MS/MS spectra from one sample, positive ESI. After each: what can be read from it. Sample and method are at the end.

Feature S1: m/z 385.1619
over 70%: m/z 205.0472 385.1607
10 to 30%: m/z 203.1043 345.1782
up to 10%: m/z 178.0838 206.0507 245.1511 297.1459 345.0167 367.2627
C20H26NaO6+; most likely C20H26O6 as [M+Na]+. No structure assigned. (p = 0.96). RT 5.0 min.
Peak assignments: 203.1043 = C11H16NaO2+; 205.0472 = C9H10NaO4+; 245.1511 = C14H22NaO2+; 297.1459 = C17H22NaO3+ loss of C3H4O3; 385.1607 = C20H26NaO6+ precursor

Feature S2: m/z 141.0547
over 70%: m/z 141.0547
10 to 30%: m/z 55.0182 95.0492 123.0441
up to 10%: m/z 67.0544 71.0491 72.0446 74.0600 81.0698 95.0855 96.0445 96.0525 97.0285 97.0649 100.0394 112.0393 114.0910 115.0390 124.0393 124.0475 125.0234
C7H9O3+; most likely C7H8O3 as [M+H]+. No structure assigned. (p = 0.95). RT 4.8 min.
Peak assignments: 55.0182 = C3H3O+ loss of C4H6O2; 67.0544 = C5H7+ loss of C2H2O3; 71.0491 = C4H7O+ loss of C3H2O2; 95.0492 = C6H7O+ loss of CH2O2; 97.0285 = C5H5O2+ loss of C2H4O; 97.0649 = C6H9O+ loss of CO2; 115.0390 = C5H7O3+ loss of C2H2; 123.0441 = C7H7O2+ loss of H2O; 125.0234 = C6H5O3+ loss of CH4; 141.0547 = C7H9O3+ precursor

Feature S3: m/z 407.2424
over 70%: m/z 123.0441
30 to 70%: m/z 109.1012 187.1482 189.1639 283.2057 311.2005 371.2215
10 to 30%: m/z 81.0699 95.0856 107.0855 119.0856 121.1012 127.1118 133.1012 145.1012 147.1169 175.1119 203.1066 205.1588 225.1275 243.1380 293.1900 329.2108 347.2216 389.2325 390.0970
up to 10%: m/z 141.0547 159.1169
Composition C23H35O6+; not identified further. (p = 1.00). RT 5.0 min.
Peak assignments: 81.0699 = C6H9+; 95.0856 = C7H11+; 107.0855 = C8H11+; 109.1012 = C8H13+; 119.0856 = C9H11+; 121.1012 = C9H13+; 123.0441 = C7H7O2+; 127.1118 = C8H15O+; 133.1012 = C10H13+; 141.0547 = C7H9O3+; 145.1012 = C11H13+; 147.1169 = C11H15+; 159.1169 = C12H15+; 175.1119 = C12H15O+; 187.1482 = C14H19+; 189.1639 = C14H21+; 203.1066 = C13H15O2+; 205.1588 = C14H21O+; 243.1380 = C16H19O2+; 283.2057 = C20H27O+; 293.1900 = C21H25O+; 311.2005 = C21H27O2+ loss of C2H8O4; 329.2108 = C21H29O3+ loss of C2H6O3; 347.2216 = C21H31O4+ loss of C2H4O2; 371.2215 = C23H31O4+ loss of 2 H2O; 389.2325 = C23H33O5+ loss of H2O

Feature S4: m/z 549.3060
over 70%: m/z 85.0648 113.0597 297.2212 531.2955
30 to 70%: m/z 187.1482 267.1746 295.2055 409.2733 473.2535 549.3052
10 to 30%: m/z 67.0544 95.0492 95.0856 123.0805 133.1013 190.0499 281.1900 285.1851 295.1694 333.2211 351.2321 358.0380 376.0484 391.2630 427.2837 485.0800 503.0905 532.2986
Composition C30H45O9+; not identified further. (p = 0.94). RT 4.8 min.
Peak assignments: 67.0544 = C5H7+; 85.0648 = C5H9O+; 95.0492 = C6H7O+; 95.0856 = C7H11+; 113.0597 = C6H9O2+; 123.0805 = C8H11O+; 133.1013 = C10H13+; 187.1482 = C14H19+; 267.1746 = C19H23O+; 281.1900 = C20H25O+; 285.1851 = C19H25O2+; 295.1694 = C20H23O2+; 295.2055 = C21H27O+; 297.2212 = C21H29O+; 351.2321 = C24H31O2+; 391.2630 = C27H35O2+; 409.2733 = C27H37O3+; 427.2837 = C27H39O4+; 473.2535 = C27H37O7+ loss of C3H8O2; 531.2955 = C30H43O8+ loss of H2O; 549.3052 = C30H45O9+ precursor

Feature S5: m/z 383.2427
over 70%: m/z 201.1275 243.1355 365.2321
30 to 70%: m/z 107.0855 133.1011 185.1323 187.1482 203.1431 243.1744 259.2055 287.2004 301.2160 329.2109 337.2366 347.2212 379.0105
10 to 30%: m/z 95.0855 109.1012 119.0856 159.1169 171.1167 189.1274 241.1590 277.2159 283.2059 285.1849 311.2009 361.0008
C21H35O6+; most likely C21H34O6 as [M+H]+. No structure assigned. (p = 0.94). RT 4.9 min.
Peak assignments: 95.0855 = C7H11+; 107.0855 = C8H11+; 109.1012 = C8H13+; 119.0856 = C9H11+; 133.1011 = C10H13+; 159.1169 = C12H15+; 171.1167 = C13H15+; 185.1323 = C14H17+; 187.1482 = C14H19+; 189.1274 = C13H17O+; 201.1275 = C14H17O+; 203.1431 = C14H19O+; 259.2055 = C18H27O+; 277.2159 = C18H29O2+; 283.2059 = C20H27O+; 285.1849 = C19H25O2+ loss of C2H10O4; 287.2004 = C19H27O2+ loss of C2H8O4; 301.2160 = C20H29O2+ loss of CH6O4; 311.2009 = C21H27O2+ loss of H8O4; 329.2109 = C21H29O3+ loss of 3 H2O; 337.2366 = C20H33O4+ loss of CH2O2; 347.2212 = C21H31O4+ loss of 2 H2O; 365.2321 = C21H33O5+ loss of H2O

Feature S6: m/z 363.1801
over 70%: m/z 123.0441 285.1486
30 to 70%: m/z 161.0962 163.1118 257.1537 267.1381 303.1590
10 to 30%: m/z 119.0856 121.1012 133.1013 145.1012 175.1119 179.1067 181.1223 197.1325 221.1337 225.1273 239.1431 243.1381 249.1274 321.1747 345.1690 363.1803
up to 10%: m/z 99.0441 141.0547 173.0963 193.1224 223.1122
C20H27O6+; most likely C20H26O6 as [M+H]+. No structure assigned. (p = 0.95). RT 5.0 min.
Peak assignments: 99.0441 = C5H7O2+; 119.0856 = C9H11+; 121.1012 = C9H13+; 123.0441 = C7H7O2+; 133.1013 = C10H13+; 141.0547 = C7H9O3+; 145.1012 = C11H13+; 161.0962 = C11H13O+; 163.1118 = C11H15O+; 173.0963 = C12H13O+; 175.1119 = C12H15O+; 179.1067 = C11H15O2+; 181.1223 = C11H17O2+; 193.1224 = C12H17O2+; 197.1325 = C15H17+; 225.1273 = C16H17O+; 239.1431 = C17H19O+; 243.1381 = C16H19O2+; 249.1274 = C18H17O+; 257.1537 = C17H21O2+; 267.1381 = C18H19O2+ loss of C2H8O4; 285.1486 = C18H21O3+ loss of C2H6O3; 303.1590 = C18H23O4+ loss of C2H4O2; 345.1690 = C20H25O5+ loss of H2O; 363.1803 = C20H27O6+ precursor

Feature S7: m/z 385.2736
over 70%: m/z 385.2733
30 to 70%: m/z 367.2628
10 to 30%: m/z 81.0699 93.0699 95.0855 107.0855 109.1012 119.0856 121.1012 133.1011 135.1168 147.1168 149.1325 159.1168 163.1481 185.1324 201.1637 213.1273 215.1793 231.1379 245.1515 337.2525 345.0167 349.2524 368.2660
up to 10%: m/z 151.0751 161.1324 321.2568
Composition C25H37O3+; not identified further. (p = 1.00). RT 4.9 min.
Peak assignments: 81.0699 = C6H9+; 93.0699 = C7H9+; 95.0855 = C7H11+; 107.0855 = C8H11+; 109.1012 = C8H13+; 119.0856 = C9H11+; 121.1012 = C9H13+; 133.1011 = C10H13+; 135.1168 = C10H15+; 147.1168 = C11H15+; 149.1325 = C11H17+; 151.0751 = C9H11O2+; 159.1168 = C12H15+; 161.1324 = C12H17+; 163.1481 = C12H19+; 185.1324 = C14H17+; 201.1637 = C15H21+; 213.1273 = C15H17O+; 215.1793 = C16H23+; 231.1379 = C15H19O2+; 321.2568 = C24H33+ loss of CH2O2 + H2O; 337.2525 = C24H33O+ loss of CH4O2; 349.2524 = C25H33O+ loss of 2 H2O; 367.2628 = C25H35O2+ loss of H2O; 385.2733 = C25H37O3+ precursor

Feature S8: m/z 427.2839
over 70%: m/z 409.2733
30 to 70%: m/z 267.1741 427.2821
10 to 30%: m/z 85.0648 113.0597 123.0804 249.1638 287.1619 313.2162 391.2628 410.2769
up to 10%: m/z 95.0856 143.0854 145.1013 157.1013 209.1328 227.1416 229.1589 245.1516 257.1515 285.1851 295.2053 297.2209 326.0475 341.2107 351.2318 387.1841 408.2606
Composition C27H39O4+; not identified further. (p = 1.00). RT 4.9 min.
Peak assignments: 85.0648 = C5H9O+; 95.0856 = C7H11+; 113.0597 = C6H9O2+; 123.0804 = C8H11O+; 143.0854 = C11H11+; 145.1013 = C11H13+; 157.1013 = C12H13+; 209.1328 = C16H17+; 229.1589 = C16H21O+; 249.1638 = C19H21+; 267.1741 = C19H23O+; 285.1851 = C19H25O2+; 295.2053 = C21H27O+; 297.2209 = C21H29O+; 313.2162 = C21H29O2+; 341.2107 = C22H29O3+ loss of C5H10O; 351.2318 = C24H31O2+ loss of C3H8O2; 391.2628 = C27H35O2+ loss of 2 H2O; 409.2733 = C27H37O3+ loss of H2O; 427.2821 = C27H39O4+ precursor

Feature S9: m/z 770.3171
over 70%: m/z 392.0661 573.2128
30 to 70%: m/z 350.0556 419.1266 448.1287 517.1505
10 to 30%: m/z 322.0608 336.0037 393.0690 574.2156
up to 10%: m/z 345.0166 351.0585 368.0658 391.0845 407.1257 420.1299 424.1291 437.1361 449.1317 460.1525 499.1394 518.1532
Unassigned. RT 5.0 min.

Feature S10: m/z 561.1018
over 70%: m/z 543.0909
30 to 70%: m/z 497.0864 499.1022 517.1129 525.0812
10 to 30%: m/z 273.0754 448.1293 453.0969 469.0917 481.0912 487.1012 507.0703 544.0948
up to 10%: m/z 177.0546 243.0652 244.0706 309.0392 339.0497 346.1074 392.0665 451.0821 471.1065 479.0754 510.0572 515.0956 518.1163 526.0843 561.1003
C29H21O12+; most likely C29H20O12 as [M+H]+. No structure assigned. (p = 0.93). RT 4.9 min.
Peak assignments: 177.0546 = C10H9O3+; 243.0652 = C14H11O4+; 273.0754 = C15H13O5+; 309.0392 = C17H9O6+; 339.0497 = C18H11O7+; 451.0821 = C27H15O7+; 453.0969 = C27H17O7+; 469.0917 = C27H17O8+ loss of C2H4O4; 471.1065 = C27H19O8+ loss of C2H2O4; 479.0754 = C28H15O8+ loss of CH6O4; 481.0912 = C28H17O8+ loss of CH4O4; 487.1012 = C27H19O9+ loss of C2H2O3; 497.0864 = C28H17O9+ loss of CH2O2 + H2O; 499.1022 = C28H19O9+ loss of CH2O3; 507.0703 = C29H15O9+ loss of 3 H2O; 515.0956 = C28H19O10+ loss of CH2O2; 517.1129 = C28H21O10+ loss of CO2; 525.0812 = C29H17O10+ loss of 2 H2O; 543.0909 = C29H19O11+ loss of H2O; 561.1003 = C29H21O12+ precursor

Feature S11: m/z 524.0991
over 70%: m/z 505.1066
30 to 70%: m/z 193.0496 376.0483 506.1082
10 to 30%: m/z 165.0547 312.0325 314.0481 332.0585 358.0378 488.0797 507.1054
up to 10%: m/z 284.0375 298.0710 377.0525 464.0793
Unassigned. RT 5.0 min.

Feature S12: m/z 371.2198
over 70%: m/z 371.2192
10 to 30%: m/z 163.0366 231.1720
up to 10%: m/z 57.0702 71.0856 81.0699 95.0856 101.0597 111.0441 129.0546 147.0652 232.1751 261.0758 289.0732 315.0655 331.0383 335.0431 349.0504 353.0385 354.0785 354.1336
C21H32NaO4+; most likely C21H32O4 as [M+Na]+. No structure assigned. (p = 0.92). RT 4.8 min.
Peak assignments: 57.0702 = C4H9+; 71.0856 = C5H11+; 81.0699 = C6H9+; 95.0856 = C7H11+; 101.0597 = C5H9O2+; 111.0441 = C6H7O2+; 129.0546 = C6H9O3+; 147.0652 = C6H11O4+; 163.0366 = C7H8NaO3+; 231.1720 = C14H24NaO+; 371.2192 = C21H32NaO4+ precursor

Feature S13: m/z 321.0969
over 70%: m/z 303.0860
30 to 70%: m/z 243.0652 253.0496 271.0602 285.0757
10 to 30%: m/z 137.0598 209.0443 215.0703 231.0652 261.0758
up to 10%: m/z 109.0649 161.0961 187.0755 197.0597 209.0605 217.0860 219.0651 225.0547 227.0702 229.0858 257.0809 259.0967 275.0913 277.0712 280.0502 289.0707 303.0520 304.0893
C16H17O7+; most likely C16H16O7 as [M+H]+. No structure assigned. (p = 0.91). RT 4.8 min.
Peak assignments: 109.0649 = C7H9O+; 137.0598 = C8H9O2+; 161.0961 = C11H13O+; 187.0755 = C12H11O2+; 197.0597 = C13H9O2+; 209.0443 = C10H9O5+; 209.0605 = C14H9O2+; 215.0703 = C13H11O3+; 217.0860 = C13H13O3+; 219.0651 = C12H11O4+; 225.0547 = C14H9O3+ loss of C2H8O4; 227.0702 = C14H11O3+ loss of C2H6O4; 229.0858 = C14H13O3+ loss of C2H4O4; 231.0652 = C13H11O4+ loss of C3H6O3; 243.0652 = C14H11O4+ loss of C2H6O3; 253.0496 = C15H9O4+ loss of CH8O3; 257.0809 = C15H13O4+ loss of CH2O2 + H2O; 259.0967 = C15H15O4+ loss of CH2O3; 261.0758 = C14H13O5+ loss of C2H4O2; 271.0602 = C15H11O5+ loss of CH6O2; 275.0913 = C15H15O5+ loss of CH2O2; 277.0712 = C14H13O6+ loss of C2H4O; 285.0757 = C16H13O5+ loss of 2 H2O; 289.0707 = C15H13O6+ loss of CH4O; 303.0860 = C16H15O6+ loss of H2O

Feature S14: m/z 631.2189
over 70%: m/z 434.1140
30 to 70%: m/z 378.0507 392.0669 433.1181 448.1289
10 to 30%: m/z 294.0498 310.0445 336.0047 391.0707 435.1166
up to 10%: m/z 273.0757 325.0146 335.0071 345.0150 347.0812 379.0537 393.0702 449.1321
Not annotated. RT 4.9 min.

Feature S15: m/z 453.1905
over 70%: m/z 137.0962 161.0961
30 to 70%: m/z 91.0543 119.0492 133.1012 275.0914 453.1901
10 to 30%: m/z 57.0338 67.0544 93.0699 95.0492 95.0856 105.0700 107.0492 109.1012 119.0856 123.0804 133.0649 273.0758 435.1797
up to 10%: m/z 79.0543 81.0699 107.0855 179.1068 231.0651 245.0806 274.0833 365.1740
Composition C26H29O7+; not identified further. (p = 0.99). RT 4.9 min.
Peak assignments: 57.0338 = C3H5O+; 67.0544 = C5H7+; 79.0543 = C6H7+; 81.0699 = C6H9+; 91.0543 = C7H7+; 93.0699 = C7H9+; 95.0492 = C6H7O+; 95.0856 = C7H11+; 105.0700 = C8H9+; 107.0492 = C7H7O+; 107.0855 = C8H11+; 109.1012 = C8H13+; 119.0492 = C8H7O+; 119.0856 = C9H11+; 123.0804 = C8H11O+; 133.0649 = C9H9O+; 133.1012 = C10H13+; 137.0962 = C9H13O+; 161.0961 = C11H13O+; 179.1068 = C11H15O2+; 231.0651 = C13H11O4+; 245.0806 = C14H13O4+; 273.0758 = C15H13O5+; 275.0914 = C15H15O5+; 365.1740 = C23H25O4+ loss of C3H4O3; 435.1797 = C26H27O6+ loss of H2O; 453.1901 = C26H29O7+ precursor

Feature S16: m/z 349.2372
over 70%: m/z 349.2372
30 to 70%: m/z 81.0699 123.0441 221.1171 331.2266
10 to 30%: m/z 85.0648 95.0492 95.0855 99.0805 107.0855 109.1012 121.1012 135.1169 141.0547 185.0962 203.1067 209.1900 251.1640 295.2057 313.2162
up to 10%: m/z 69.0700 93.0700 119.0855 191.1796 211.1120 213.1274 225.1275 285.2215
C21H33O4+; most likely C21H32O4 as [M+H]+. No structure assigned. Class: Prenol lipids. (p = 0.81). RT 4.8 min.
Peak assignments: 69.0700 = C5H9+; 81.0699 = C6H9+; 85.0648 = C5H9O+; 93.0700 = C7H9+; 95.0492 = C6H7O+; 95.0855 = C7H11+; 99.0805 = C6H11O+; 107.0855 = C8H11+; 109.1012 = C8H13+; 119.0855 = C9H11+; 121.1012 = C9H13+; 123.0441 = C7H7O2+; 135.1169 = C10H15+; 141.0547 = C7H9O3+; 185.0962 = C13H13O+; 191.1796 = C14H23+; 203.1067 = C13H15O2+; 209.1900 = C14H25O+; 221.1171 = C13H17O3+; 251.1640 = C15H23O3+ loss of C6H10O; 285.2215 = C20H29O+ loss of CH2O2 + H2O; 295.2057 = C21H27O+ loss of 3 H2O; 313.2162 = C21H29O2+ loss of 2 H2O; 331.2266 = C21H31O3+ loss of H2O; 349.2372 = C21H33O4+ precursor

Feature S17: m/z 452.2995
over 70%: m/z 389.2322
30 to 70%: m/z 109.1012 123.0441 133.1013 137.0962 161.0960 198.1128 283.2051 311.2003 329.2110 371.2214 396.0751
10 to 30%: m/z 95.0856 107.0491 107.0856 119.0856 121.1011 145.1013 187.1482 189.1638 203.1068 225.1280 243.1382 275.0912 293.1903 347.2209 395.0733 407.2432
Composition C25H42NO6+; not identified further. Class: Prenol lipids. (p = 0.98). RT 5.0 min.
Peak assignments: 95.0856 = C7H11+; 107.0491 = C7H7O+; 107.0856 = C8H11+; 109.1012 = C8H13+; 119.0856 = C9H11+; 121.1011 = C9H13+; 123.0441 = C7H7O2+; 133.1013 = C10H13+; 137.0962 = C9H13O+; 145.1013 = C11H13+; 161.0960 = C11H13O+; 187.1482 = C14H19+; 189.1638 = C14H21+; 198.1128 = C10H16NO3+; 203.1068 = C13H15O2+; 225.1280 = C16H17O+; 243.1382 = C16H19O2+; 347.2209 = C21H31O4+; 371.2214 = C23H31O4+ loss of C2H11NO2; 389.2322 = C23H33O5+ loss of C2H9NO; 407.2432 = C23H35O6+ loss of C2H7N

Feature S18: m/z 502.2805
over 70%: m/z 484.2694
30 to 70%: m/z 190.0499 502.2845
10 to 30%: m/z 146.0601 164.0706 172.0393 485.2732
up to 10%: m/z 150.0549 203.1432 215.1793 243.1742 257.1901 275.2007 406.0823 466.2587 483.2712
Composition C28H40NO7+; not identified further. (p = 0.97). RT 4.9 min.
Peak assignments: 146.0601 = C9H8NO+; 150.0549 = C8H8NO2+; 164.0706 = C9H10NO2+; 172.0393 = C10H6NO2+; 190.0499 = C10H8NO3+; 203.1432 = C14H19O+; 215.1793 = C16H23+; 243.1742 = C17H23O+; 257.1901 = C18H25O+; 275.2007 = C18H27O2+; 466.2587 = C28H36NO5+ loss of 2 H2O; 484.2694 = C28H38NO6+ loss of H2O; 502.2845 = C28H40NO7+ precursor

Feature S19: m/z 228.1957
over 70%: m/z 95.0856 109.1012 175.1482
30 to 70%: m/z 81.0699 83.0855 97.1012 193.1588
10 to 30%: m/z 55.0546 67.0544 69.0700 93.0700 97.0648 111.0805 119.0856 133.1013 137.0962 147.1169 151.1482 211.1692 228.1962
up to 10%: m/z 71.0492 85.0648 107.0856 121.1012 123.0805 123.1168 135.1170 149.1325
Composition C13H26NO2+; not identified further. (p = 1.00). RT 4.9 min.
Peak assignments: 55.0546 = C4H7+; 67.0544 = C5H7+; 69.0700 = C5H9+; 71.0492 = C4H7O+; 81.0699 = C6H9+; 83.0855 = C6H11+; 85.0648 = C5H9O+; 93.0700 = C7H9+; 95.0856 = C7H11+; 97.0648 = C6H9O+; 97.1012 = C7H13+; 107.0856 = C8H11+; 109.1012 = C8H13+; 111.0805 = C7H11O+; 119.0856 = C9H11+; 121.1012 = C9H13+; 123.0805 = C8H11O+; 123.1168 = C9H15+; 133.1013 = C10H13+ loss of C3H13NO2; 135.1170 = C10H15+ loss of C3H11NO2; 147.1169 = C11H15+ loss of C2H11NO2; 149.1325 = C11H17+ loss of C2H9NO2; 151.1482 = C11H19+ loss of C2H7NO2; 175.1482 = C13H19+ loss of 2 H2O + NH3; 193.1588 = C13H21O+ loss of H2O + NH3; 211.1692 = C13H23O2+ loss of NH3; 228.1962 = C13H26NO2+ precursor

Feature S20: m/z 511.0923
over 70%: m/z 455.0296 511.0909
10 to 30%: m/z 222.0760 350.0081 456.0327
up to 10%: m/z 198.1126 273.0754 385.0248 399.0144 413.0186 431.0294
Not annotated. RT 4.9 min.

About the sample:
Species: Alternaria
Acquired on: Q Exactive
Sample: method: C18 reverse phase, positive ESI, Q Exactive; material: fungal culture extract; extract: ethyl acetate; time: 3 weeks
Dataset: Chemical and Genetic Fungal Diversity
Repository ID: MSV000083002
